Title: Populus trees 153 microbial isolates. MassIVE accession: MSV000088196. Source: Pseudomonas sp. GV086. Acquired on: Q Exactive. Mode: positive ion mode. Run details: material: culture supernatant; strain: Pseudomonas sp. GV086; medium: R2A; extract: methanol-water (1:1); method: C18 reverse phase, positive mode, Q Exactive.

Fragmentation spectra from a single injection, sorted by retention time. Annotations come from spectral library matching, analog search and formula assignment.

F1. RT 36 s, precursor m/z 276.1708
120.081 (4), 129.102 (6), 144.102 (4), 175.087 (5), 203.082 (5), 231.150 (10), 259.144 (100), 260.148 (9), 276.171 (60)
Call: Likely formula C15H21N3O2 ([M+H]+, ion C15H22N3O2+). Class: Carboxylic acids and derivatives.
Annotated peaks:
- 120.081 = C8H10N+ (C7H12N2O2 lost)
- 129.102 = C6H13N2O+ (C9H9NO lost)
- 144.102 = C7H14NO2+ (C8H8N2 lost)
- 175.087 = C10H11N2O+ (C5H11NO lost)
- 203.082 = C11H11N2O2+ (C4H11N lost)
- 231.150 = C14H19N2O+ (CH3NO lost)
- 259.144 = C15H19N2O2+ (NH3 lost)
- 276.171 = precursor
Structure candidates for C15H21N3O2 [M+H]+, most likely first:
- 3-(4-aminobutyl)-6-benzylpiperazine-2,5-dione, NCCCCC1NC(=O)C(Cc2ccccc2)NC1=O (0.39)
- not listed (0.61)

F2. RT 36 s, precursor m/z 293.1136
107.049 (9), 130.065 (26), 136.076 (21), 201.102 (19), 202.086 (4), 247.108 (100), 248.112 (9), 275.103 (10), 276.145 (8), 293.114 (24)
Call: Likely formula C14H16N2O5 ([M+H]+, ion C14H17N2O5+). Class: Carboxylic acids and derivatives.
Annotated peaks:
- 107.049 = C7H7O+ (C7H10N2O4 lost)
- 130.065 = C9H8N+ (C5H9NO5 lost)
- 136.076 = C8H10NO+ (C6H7NO4 lost)
- 201.102 = C12H13N2O+ (C2H4O4 lost)
- 202.086 = C12H12NO2+ (C2H5NO3 lost)
- 247.108 = C13H15N2O3+ (CH2O2 lost)
- 275.103 = C14H15N2O4+ (H2O lost)
- 293.114 = precursor
Structure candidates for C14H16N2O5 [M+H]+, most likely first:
- O=C(O)CCC1NC(=O)C(Cc2ccc(O)cc2)NC1=O (in silico) (0.17)
- not listed (0.83)

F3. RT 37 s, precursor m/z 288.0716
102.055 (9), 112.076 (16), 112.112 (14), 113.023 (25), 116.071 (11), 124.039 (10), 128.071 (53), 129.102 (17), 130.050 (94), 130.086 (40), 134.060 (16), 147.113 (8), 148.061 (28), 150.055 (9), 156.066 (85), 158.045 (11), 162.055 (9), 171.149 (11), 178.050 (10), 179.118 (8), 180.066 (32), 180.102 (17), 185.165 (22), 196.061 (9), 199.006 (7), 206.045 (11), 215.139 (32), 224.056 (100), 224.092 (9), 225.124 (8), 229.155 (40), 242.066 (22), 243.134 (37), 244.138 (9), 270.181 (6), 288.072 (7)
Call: Likely formula C11H13NO8 ([M+H]+, ion C11H14NO8+).
Annotated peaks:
- 102.055 = C4H8NO2+ (C7H6O6 lost)
- 112.076 = C6H10NO+ (C5H4O7 lost)
- 113.023 = C5H5O3+ (C6H9NO5 lost)
- 116.071 = C5H10NO2+ (C6H4O6 lost)
- 124.039 = C6H6NO2+ (C5H8O6 lost)
- 128.071 = C6H10NO2+ (C5H4O6 lost)
- 130.050 = C5H8NO3+ (C6H6O5 lost)
- 134.060 = C8H8NO+ (C3H6O7 lost)
- 148.061 = C5H10NO4+ (C6H4O4 lost)
- 150.055 = C8H8NO2+ (C3H6O6 lost)
- 156.066 = C7H10NO3+ (C4H4O5 lost)
- 158.045 = C6H8NO4+ (C5H6O4 lost)
- 162.055 = C9H8NO2+ (C2H6O6 lost)
- 178.050 = C9H8NO3+ (C2H6O5 lost)
- 180.066 = C9H10NO3+ (C2H4O5 lost)
- 196.061 = C9H10NO4+ (C2H4O4 lost)
- 206.045 = C10H8NO4+ (CH6O4 lost)
- 224.056 = C10H10NO5+ (CH2O2 + H2O lost)
- 242.066 = C10H12NO6+ (CH2O2 lost)
- 288.072 = precursor

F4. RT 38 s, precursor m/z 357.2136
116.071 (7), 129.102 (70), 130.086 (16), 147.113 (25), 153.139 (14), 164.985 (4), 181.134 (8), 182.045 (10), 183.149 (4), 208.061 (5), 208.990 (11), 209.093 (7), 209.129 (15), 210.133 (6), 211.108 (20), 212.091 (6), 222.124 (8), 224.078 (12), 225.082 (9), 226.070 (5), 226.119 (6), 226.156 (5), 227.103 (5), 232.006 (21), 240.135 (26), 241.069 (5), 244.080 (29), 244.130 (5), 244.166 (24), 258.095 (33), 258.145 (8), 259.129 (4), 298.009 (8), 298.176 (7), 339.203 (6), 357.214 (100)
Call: Likely formula C16H28N4O5 ([M+H]+, ion C16H29N4O5+).
Annotated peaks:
- 116.071 = C5H10NO2+
- 129.102 = C6H13N2O+
- 130.086 = C6H12NO2+
- 147.113 = C6H15N2O2+
- 153.139 = C9H17N2+
- 181.134 = C10H17N2O+ (C6H12N2O4 lost)
- 182.045 = C8H8NO4+ (C8H21N3O lost)
- 183.149 = C10H19N2O+ (C6H10N2O4 lost)
- 209.093 = C10H13N2O3+ (C6H16N2O2 lost)
- 209.129 = C11H17N2O2+ (C5H12N2O3 lost)
- 211.108 = C10H15N2O3+ (C6H14N2O2 lost)
- 212.091 = C10H14NO4+ (C6H15N3O lost)
- 222.124 = C11H16N3O2+ (C5H13NO3 lost)
- 224.078 = C10H12N2O4+•
- 226.119 = C10H16N3O3+ (C6H13NO2 lost)
- 226.156 = C11H20N3O2+ (C5H9NO3 lost)
- 227.103 = C10H15N2O4+ (C6H14N2O lost)
- 240.135 = C11H18N3O3+ (C5H11NO2 lost)
- 244.080 = C8H12N4O5+•
- 244.130 = C10H18N3O4+ (C6H11NO lost)
- 244.166 = C11H22N3O3+ (C5H7NO2 lost)
- 258.095 = C9H14N4O5+•
- 258.145 = C11H20N3O4+ (C5H9NO lost)
- 259.129 = C11H19N2O5+ (C5H10N2 lost)
- 298.176 = C14H24N3O4+ (C2H5NO lost)
- 339.203 = C16H27N4O4+ (H2O lost)
- 357.214 = precursor

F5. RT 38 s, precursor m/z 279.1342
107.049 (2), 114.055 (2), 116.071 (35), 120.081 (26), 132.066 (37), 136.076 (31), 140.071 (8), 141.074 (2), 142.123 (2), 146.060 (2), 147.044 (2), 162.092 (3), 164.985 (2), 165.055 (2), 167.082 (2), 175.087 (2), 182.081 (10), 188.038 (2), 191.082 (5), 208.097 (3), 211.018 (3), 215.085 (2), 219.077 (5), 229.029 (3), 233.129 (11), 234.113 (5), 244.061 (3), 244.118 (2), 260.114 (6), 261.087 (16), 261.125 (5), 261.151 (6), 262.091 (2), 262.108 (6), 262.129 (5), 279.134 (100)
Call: Likely formula C14H18N2O4 ([M+H]+, ion C14H19N2O4+). Class: Carboxylic acids and derivatives.
Annotated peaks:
- 107.049 = C7H7O+ (C7H12N2O3 lost)
- 114.055 = C5H8NO2+ (C9H11NO2 lost)
- 116.071 = C5H10NO2+ (C9H9NO2 lost)
- 120.081 = C8H10N+ (C6H9NO4 lost)
- 132.066 = C5H10NO3+ (C9H9NO lost)
- 136.076 = C8H10NO+ (C6H9NO3 lost)
- 140.071 = C7H10NO2+ (C7H9NO2 lost)
- 142.123 = C8H16NO+ (C6H3NO3 lost)
- 146.060 = C9H8NO+ (C5H11NO3 lost)
- 147.044 = C9H7O2+ (C5H12N2O2 lost)
- 162.092 = C10H12NO+ (C4H7NO3 lost)
- 165.055 = C9H9O3+ (C5H10N2O lost)
- 167.082 = C8H11N2O2+ (C6H8O2 lost)
- 175.087 = C10H11N2O+ (C4H8O3 lost)
- 182.081 = C9H12NO3+ (C5H7NO lost)
- 191.082 = C10H11N2O2+ (C4H8O2 lost)
- 208.097 = C11H14NO3+ (C3H5NO lost)
- 219.077 = C11H11N2O3+ (C3H8O lost)
- 233.129 = C13H17N2O2+ (CH2O2 lost)
- 234.113 = C13H16NO3+ (CH3NO lost)
- 262.108 = C14H16NO4+ (NH3 lost)
- 279.134 = precursor
Structure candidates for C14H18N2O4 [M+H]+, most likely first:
- tyrosyl-proline, NC(Cc1ccc(O)cc1)C(=O)N1CCCC1C(=O)O (0.13)
- NC(Cc1ccccc1)C(=O)N1CC(O)CC1C(=O)O (0.11)
- not listed (0.76)

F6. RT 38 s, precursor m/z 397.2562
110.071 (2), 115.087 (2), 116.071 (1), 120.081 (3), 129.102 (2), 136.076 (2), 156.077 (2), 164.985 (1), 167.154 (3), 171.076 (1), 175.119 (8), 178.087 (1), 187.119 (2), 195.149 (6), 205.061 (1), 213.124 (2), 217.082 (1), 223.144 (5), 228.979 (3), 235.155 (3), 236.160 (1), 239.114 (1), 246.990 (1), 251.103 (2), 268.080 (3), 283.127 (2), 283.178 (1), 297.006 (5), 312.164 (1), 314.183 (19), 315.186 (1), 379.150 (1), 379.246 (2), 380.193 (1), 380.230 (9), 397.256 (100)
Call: Likely formula C18H32N6O4 ([M+H]+, ion C18H33N6O4+).
Annotated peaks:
- 110.071 = C5H8N3+
- 115.087 = C5H11N2O+
- 116.071 = C5H10NO2+
- 120.081 = C8H10N+
- 129.102 = C6H13N2O+
- 136.076 = C8H10NO+
- 156.077 = C6H10N3O2+
- 167.154 = C10H19N2+
- 171.076 = C7H11N2O3+
- 175.119 = C6H15N4O2+
- 178.087 = C10H12NO2+
- 187.119 = C7H15N4O2+
- 195.149 = C11H19N2O+
- 205.061 = C10H9N2O3+ (C8H24N4O lost)
- 213.124 = C10H17N2O3+ (C8H16N4O lost)
- 223.144 = C12H19N2O2+ (C6H14N4O2 lost)
- 235.155 = C12H19N4O+ (C6H14N2O3 lost)
- 239.114 = C10H15N4O3+ (C8H18N2O lost)
- 251.103 = C12H15N2O4+ (C6H18N4 lost)
- 314.183 = C13H24N5O4+ (C5H9N lost)
- 379.246 = C18H31N6O3+ (H2O lost)
- 380.230 = C18H30N5O4+ (NH3 lost)
- 397.256 = precursor

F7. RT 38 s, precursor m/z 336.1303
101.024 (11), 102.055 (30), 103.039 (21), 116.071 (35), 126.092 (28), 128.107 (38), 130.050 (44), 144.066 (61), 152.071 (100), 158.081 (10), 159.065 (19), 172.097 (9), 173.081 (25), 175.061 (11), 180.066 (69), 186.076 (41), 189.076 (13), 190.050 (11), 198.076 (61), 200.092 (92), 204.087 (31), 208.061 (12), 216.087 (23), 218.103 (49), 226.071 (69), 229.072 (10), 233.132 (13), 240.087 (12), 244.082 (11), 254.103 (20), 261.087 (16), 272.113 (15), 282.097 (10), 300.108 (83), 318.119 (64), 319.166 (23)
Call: Likely formula C13H21NO9 ([M+H]+, ion C13H22NO9+).
Annotated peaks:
- 101.024 = C4H5O3+
- 102.055 = C4H8NO2+
- 103.039 = C4H7O3+
- 116.071 = C5H10NO2+
- 126.092 = C7H12NO+
- 128.107 = C7H14NO+
- 130.050 = C5H8NO3+
- 144.066 = C6H10NO3+ (C7H12O6 lost)
- 152.071 = C8H10NO2+ (C5H12O7 lost)
- 158.081 = C7H12NO3+ (C6H10O6 lost)
- 159.065 = C7H11O4+ (C6H11NO5 lost)
- 172.097 = C8H14NO3+ (C5H8O6 lost)
- 173.081 = C8H13O4+ (C5H9NO5 lost)
- 175.061 = C7H11O5+ (C6H11NO4 lost)
- 180.066 = C9H10NO3+ (C4H12O6 lost)
- 186.076 = C8H12NO4+ (C5H10O5 lost)
- 189.076 = C8H13O5+ (C5H9NO4 lost)
- 190.050 = C10H8NO3+ (C3H14O6 lost)
- 198.076 = C9H12NO4+ (C4H10O5 lost)
- 200.092 = C9H14NO4+ (C4H8O5 lost)
- 204.087 = C8H14NO5+ (C5H8O4 lost)
- 208.061 = C10H10NO4+ (C3H12O5 lost)
- 216.087 = C9H14NO5+ (C4H8O4 lost)
- 218.103 = C9H16NO5+ (C4H6O4 lost)
- 226.071 = C10H12NO5+ (C3H10O4 lost)
- 229.072 = C10H13O6+ (C3H9NO3 lost)
- 240.087 = C11H14NO5+ (C2H8O4 lost)
- 244.082 = C10H14NO6+ (C3H8O3 lost)
- 254.103 = C12H16NO5+ (CH6O4 lost)
- 272.113 = C12H18NO6+ (CH2O2 + H2O lost)
- 282.097 = C13H16NO6+ (3 H2O lost)
- 300.108 = C13H18NO7+ (2 H2O lost)
- 318.119 = C13H20NO8+ (H2O lost)

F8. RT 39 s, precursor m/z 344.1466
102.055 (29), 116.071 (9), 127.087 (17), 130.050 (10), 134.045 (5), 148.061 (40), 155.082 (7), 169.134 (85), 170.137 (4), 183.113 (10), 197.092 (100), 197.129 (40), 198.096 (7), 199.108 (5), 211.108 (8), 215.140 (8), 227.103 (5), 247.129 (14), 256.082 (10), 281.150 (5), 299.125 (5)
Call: Likely formula C14H21N3O7 ([M+H]+, ion C14H22N3O7+).
Annotated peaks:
- 102.055 = C4H8NO2+
- 116.071 = C5H10NO2+
- 127.087 = C6H11N2O+
- 130.050 = C5H8NO3+
- 134.045 = C4H8NO4+
- 148.061 = C5H10NO4+ (C9H12N2O3 lost)
- 155.082 = C7H11N2O2+ (C7H11NO5 lost)
- 169.134 = C9H17N2O+ (C5H5NO6 lost)
- 183.113 = C9H15N2O2+ (C5H7NO5 lost)
- 197.092 = C9H13N2O3+ (C5H9NO4 lost)
- 197.129 = C10H17N2O2+ (C4H5NO5 lost)
- 199.108 = C9H15N2O3+ (C5H7NO4 lost)
- 211.108 = C10H15N2O3+ (C4H7NO4 lost)
- 215.140 = C10H19N2O3+ (C4H3NO4 lost)
- 227.103 = C10H15N2O4+ (C4H7NO3 lost)
- 247.129 = C10H19N2O5+ (C4H3NO2 lost)
- 256.082 = C11H14NO6+ (C3H8N2O lost)
- 299.125 = C13H19N2O6+ (CH3NO lost)

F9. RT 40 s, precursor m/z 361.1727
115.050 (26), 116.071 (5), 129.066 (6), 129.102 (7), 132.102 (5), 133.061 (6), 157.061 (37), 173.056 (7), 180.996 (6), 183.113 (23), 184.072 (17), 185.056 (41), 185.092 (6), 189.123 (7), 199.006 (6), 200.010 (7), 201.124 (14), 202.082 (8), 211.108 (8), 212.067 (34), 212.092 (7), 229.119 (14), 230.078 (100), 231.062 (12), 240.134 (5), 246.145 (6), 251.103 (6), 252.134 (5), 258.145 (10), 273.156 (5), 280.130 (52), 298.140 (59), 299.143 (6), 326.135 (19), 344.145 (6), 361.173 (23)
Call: Likely formula C14H24N4O7 ([M+H]+, ion C14H25N4O7+).
Annotated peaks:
- 115.050 = C4H7N2O2+
- 116.071 = C5H10NO2+
- 129.066 = C5H9N2O2+
- 129.102 = C6H13N2O+
- 132.102 = C6H14NO2+
- 133.061 = C4H9N2O3+
- 157.061 = C6H9N2O3+
- 173.056 = C6H9N2O4+ (C8H16N2O3 lost)
- 183.113 = C9H15N2O2+ (C5H10N2O5 lost)
- 184.072 = C7H10N3O3+ (C7H15NO4 lost)
- 185.056 = C7H9N2O4+ (C7H16N2O3 lost)
- 185.092 = C8H13N2O3+ (C6H12N2O4 lost)
- 189.123 = C8H17N2O3+ (C6H8N2O4 lost)
- 201.124 = C9H17N2O3+ (C5H8N2O4 lost)
- 202.082 = C7H12N3O4+ (C7H13NO3 lost)
- 211.108 = C10H15N2O3+ (C4H10N2O4 lost)
- 212.067 = C8H10N3O4+ (C6H15NO3 lost)
- 212.092 = C10H14NO4+ (C4H11N3O3 lost)
- 229.119 = C10H17N2O4+ (C4H8N2O3 lost)
- 230.078 = C8H12N3O5+ (C6H13NO2 lost)
- 231.062 = C8H11N2O6+ (C6H14N2O lost)
- 240.134 = C11H18N3O3+ (C3H7NO4 lost)
- 246.145 = C10H20N3O4+ (C4H5NO3 lost)
- 251.103 = C12H15N2O4+ (C2H10N2O3 lost)
- 252.134 = C12H18N3O3+ (C2H7NO4 lost)
- 258.145 = C11H20N3O4+ (C3H5NO3 lost)
- 273.156 = C11H21N4O4+ (C3H4O3 lost)
- 280.130 = C13H18N3O4+ (CH7NO3 lost)
- 298.140 = C13H20N3O5+ (CH5NO2 lost)
- 326.135 = C14H20N3O6+ (H2O + NH3 lost)
- 344.145 = C14H22N3O7+ (NH3 lost)
- 361.173 = precursor

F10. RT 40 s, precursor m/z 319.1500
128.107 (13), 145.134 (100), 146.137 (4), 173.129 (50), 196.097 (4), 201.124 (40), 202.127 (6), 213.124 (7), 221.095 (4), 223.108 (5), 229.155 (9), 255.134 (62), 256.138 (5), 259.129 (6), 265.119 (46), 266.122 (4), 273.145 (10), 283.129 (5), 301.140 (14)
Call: Likely formula C13H22N2O7 ([M+H]+, ion C13H23N2O7+).
Annotated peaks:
- 128.107 = C7H14NO+ (C6H9NO6 lost)
- 145.134 = C7H17N2O+ (C6H6O6 lost)
- 173.129 = C8H17N2O2+ (C5H6O5 lost)
- 196.097 = C10H14NO3+ (C3H9NO4 lost)
- 201.124 = C9H17N2O3+ (C4H6O4 lost)
- 213.124 = C10H17N2O3+ (C3H6O4 lost)
- 223.108 = C11H15N2O3+ (C2H8O4 lost)
- 229.155 = C11H21N2O3+ (C2H2O4 lost)
- 255.134 = C12H19N2O4+ (CH2O2 + H2O lost)
- 259.129 = C11H19N2O5+ (C2H4O2 lost)
- 265.119 = C13H17N2O4+ (3 H2O lost)
- 273.145 = C12H21N2O5+ (CH2O2 lost)
- 283.129 = C13H19N2O5+ (2 H2O lost)
- 301.140 = C13H21N2O6+ (H2O lost)

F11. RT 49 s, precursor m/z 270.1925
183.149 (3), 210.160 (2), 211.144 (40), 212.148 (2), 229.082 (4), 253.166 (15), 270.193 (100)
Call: Likely formula C12H23N5O2 ([M+H]+, ion C12H24N5O2+).
Annotated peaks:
- 183.149 = C10H19N2O+ (C2H5N3O lost)
- 210.160 = C11H20N3O+ (CH4N2O lost)
- 211.144 = C11H19N2O2+ (CH5N3 lost)
- 253.166 = C12H21N4O2+ (NH3 lost)
- 270.193 = precursor
Structure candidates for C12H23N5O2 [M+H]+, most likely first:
- cyclo(L-Leu-Arg), CC(C)CC1NC(=O)C(CCCNC(=N)N)NC1=O (0.43)
- CCC(C)C1NC(=O)C(CCCNC(=N)N)NC1=O (in silico) (0.04)
- not listed (0.53)

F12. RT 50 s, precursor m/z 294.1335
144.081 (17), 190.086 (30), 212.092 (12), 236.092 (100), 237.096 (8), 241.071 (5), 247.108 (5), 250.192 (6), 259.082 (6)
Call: Likely formula C15H19NO5 ([M+H]+, ion C15H20NO5+). Class: Carboxylic acids and derivatives.
Annotated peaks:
- 144.081 = C10H10N+ (C5H10O5 lost)
- 190.086 = C11H12NO2+ (C4H8O3 lost)
- 212.092 = C10H14NO4+ (C5H6O lost)
- 236.092 = C12H14NO4+ (C3H6O lost)

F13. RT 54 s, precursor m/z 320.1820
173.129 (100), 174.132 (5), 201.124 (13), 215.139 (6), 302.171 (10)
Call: Likely formula C13H25N3O6 ([M+H]+, ion C13H26N3O6+).
Annotated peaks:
- 173.129 = C8H17N2O2+ (C5H9NO4 lost)
- 201.124 = C9H17N2O3+ (C4H9NO3 lost)
- 215.139 = C10H19N2O3+ (C3H7NO3 lost)
- 302.171 = C13H24N3O5+ (H2O lost)
Structure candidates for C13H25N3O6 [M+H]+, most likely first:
- Ser-Leu-Thr, CC(C)CC(NC(=O)C(N)CO)C(=O)NC(C(=O)O)C(C)O (0.06)
- Ser-Ile-Thr, CCC(C)C(NC(=O)C(N)CO)C(=O)NC(C(=O)O)C(C)O (0.04)
- not listed (0.90)

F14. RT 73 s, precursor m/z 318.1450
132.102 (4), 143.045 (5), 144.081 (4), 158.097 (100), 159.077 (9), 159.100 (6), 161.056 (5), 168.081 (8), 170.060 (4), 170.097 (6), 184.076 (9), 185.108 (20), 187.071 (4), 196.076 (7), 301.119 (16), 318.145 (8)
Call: Likely formula C16H19N3O4 ([M+H]+, ion C16H20N3O4+). Class: Harmala alkaloids.
Annotated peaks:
- 132.102 = C6H14NO2+ (C10H6N2O2 lost)
- 143.045 = C5H7N2O3+ (C11H13NO lost)
- 144.081 = C10H10N+ (C6H10N2O4 lost)
- 158.097 = C11H12N+ (C5H8N2O4 lost)
- 159.077 = C6H11N2O3+ (C10H9NO lost)
- 161.056 = C5H9N2O4+ (C11H11N lost)
- 168.081 = C12H10N+ (C4H10N2O4 lost)
- 170.060 = C11H8NO+ (C5H12N2O3 lost)
- 170.097 = C12H12N+ (C4H8N2O4 lost)
- 184.076 = C12H10NO+ (C4H10N2O3 lost)
- 185.108 = C12H13N2+ (C4H7NO4 lost)
- 187.071 = C7H11N2O4+ (C9H9N lost)
- 196.076 = C13H10NO+ (C3H10N2O3 lost)
- 301.119 = C16H17N2O4+ (NH3 lost)
- 318.145 = precursor
Structure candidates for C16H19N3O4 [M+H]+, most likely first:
- CC1NC(C(=O)NC(CO)C(=O)O)Cc2c1[nH]c1ccccc21 (in silico) (0.14)
- not listed (0.86)

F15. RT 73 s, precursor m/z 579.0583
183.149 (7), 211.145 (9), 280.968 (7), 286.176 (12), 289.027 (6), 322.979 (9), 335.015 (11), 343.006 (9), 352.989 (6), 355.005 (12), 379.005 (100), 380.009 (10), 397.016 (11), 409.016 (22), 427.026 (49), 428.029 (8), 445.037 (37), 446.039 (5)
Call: Not annotated.

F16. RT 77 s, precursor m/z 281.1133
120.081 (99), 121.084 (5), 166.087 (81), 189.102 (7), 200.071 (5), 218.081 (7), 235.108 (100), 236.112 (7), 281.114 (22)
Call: C13H16N2O5, [M+H]+: Asp-Phe or an isomer (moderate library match). NC(CC(=O)O)C(O)=NC(Cc1ccccc1)C(=O)O.
Annotated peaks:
- 120.081 = C8H10N+ (C5H7NO5 lost)
- 166.087 = C9H12NO2+ (C4H5NO3 lost)
- 200.071 = C12H10NO2+ (CH7NO3 lost)
- 235.108 = C12H15N2O3+ (CH2O2 lost)
- 281.114 = precursor

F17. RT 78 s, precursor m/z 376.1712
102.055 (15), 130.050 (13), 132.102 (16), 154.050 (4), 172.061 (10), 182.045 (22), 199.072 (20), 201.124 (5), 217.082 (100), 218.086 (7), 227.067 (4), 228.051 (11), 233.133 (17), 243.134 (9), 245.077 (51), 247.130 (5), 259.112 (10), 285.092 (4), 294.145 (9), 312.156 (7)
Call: Likely formula C15H25N3O8 ([M+H]+, ion C15H26N3O8+).
Annotated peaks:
- 102.055 = C4H8NO2+
- 130.050 = C5H8NO3+
- 132.102 = C6H14NO2+
- 154.050 = C7H8NO3+
- 172.061 = C7H10NO4+
- 182.045 = C8H8NO4+ (C7H18N2O4 lost)
- 199.072 = C8H11N2O4+ (C7H15NO4 lost)
- 201.124 = C9H17N2O3+ (C6H9NO5 lost)
- 217.082 = C8H13N2O5+ (C7H13NO3 lost)
- 227.067 = C9H11N2O5+ (C6H15NO3 lost)
- 228.051 = C9H10NO6+ (C6H16N2O2 lost)
- 243.134 = C11H19N2O4+ (C4H7NO4 lost)
- 245.077 = C9H13N2O6+ (C6H13NO2 lost)
- 247.130 = C10H19N2O5+ (C5H7NO3 lost)
- 294.145 = C14H20N3O4+ (CH6O4 lost)
- 312.156 = C14H22N3O5+ (CH2O2 + H2O lost)

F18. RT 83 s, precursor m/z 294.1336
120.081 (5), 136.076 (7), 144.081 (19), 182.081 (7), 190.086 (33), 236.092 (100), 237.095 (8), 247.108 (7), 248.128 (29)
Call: Likely formula C15H19NO5 ([M+H]+, ion C15H20NO5+). Class: Carboxylic acids and derivatives.
Annotated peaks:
- 120.081 = C8H10N+ (C7H10O5 lost)
- 136.076 = C8H10NO+ (C7H10O4 lost)
- 144.081 = C10H10N+ (C5H10O5 lost)
- 182.081 = C9H12NO3+ (C6H8O2 lost)
- 190.086 = C11H12NO2+ (C4H8O3 lost)
- 236.092 = C12H14NO4+ (C3H6O lost)
- 248.128 = C14H18NO3+ (CH2O2 lost)
